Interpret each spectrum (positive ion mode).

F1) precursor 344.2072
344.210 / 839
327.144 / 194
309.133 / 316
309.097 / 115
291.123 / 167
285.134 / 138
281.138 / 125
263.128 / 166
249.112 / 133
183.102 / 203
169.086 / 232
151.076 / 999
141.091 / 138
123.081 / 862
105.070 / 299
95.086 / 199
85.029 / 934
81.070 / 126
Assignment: Assigned ions: 183.102 C10H15O3+, 169.086 C9H13O3+, 151.076 C9H11O2+, 123.081 C8H11O+, 105.070 C8H9+, 85.029 C4H5O2+. Level 3: CAR 10:2;O2 | C17H29NO6 | [M+H]+. Eluted at 4.8 min.

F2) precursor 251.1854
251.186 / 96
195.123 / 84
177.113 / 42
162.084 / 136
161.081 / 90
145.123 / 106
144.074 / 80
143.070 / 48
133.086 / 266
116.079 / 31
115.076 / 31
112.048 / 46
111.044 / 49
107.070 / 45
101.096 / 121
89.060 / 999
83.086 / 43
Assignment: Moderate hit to Tetraethyleneglycol monobutyl ether, CCCCOCCOCCOCCOCCO; C12H26O5 as [M+H]+. The formula is firmer than the structure. Eluted at 5.6 min.

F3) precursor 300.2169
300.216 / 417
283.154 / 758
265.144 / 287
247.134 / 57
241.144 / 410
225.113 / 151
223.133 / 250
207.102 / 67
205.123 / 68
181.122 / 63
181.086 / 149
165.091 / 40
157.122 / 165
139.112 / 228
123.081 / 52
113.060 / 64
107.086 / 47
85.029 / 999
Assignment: Level 3: CAR 9:1 | C16H29NO4 | [M+H]+. Eluted at 6.6 min.

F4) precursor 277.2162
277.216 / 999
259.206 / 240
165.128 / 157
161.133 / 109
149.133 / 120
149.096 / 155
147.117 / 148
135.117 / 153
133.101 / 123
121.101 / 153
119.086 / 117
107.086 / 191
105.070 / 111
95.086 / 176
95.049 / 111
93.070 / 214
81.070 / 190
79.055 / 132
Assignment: Assigned ions: 259.206 C18H27O+, 93.070 C7H9+. Level 3: C18H28O2 | [M+H]+ | FA 18:4 or isomer. Eluted at 10.1 min.

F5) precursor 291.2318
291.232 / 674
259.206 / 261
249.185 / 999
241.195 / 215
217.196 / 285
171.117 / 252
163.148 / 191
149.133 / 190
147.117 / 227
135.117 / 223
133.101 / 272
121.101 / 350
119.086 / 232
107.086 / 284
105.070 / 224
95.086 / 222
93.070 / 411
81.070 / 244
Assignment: Level 3: C19H30O2 | [M+H]+ | Dihydrotestosterone or isomer | CC12CCC3C(CCC4CC(=O)CCC43C)C1CCC2O. Eluted at 10.1 min.

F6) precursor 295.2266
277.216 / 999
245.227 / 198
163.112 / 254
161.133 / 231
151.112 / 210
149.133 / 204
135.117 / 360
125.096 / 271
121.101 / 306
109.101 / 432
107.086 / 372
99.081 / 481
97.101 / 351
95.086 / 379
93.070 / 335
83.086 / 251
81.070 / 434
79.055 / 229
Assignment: [M+H]+ of C18H30O3. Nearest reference: FA 18:3;O; the fit is partial. Eluted at 10.5 min.

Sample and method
Source given for the study: environmental samples
Instrument: Q Exactive
Material: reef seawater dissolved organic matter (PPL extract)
Setting: coral reef, Moorea
Extract: solid-phase extraction (PPL)
Study: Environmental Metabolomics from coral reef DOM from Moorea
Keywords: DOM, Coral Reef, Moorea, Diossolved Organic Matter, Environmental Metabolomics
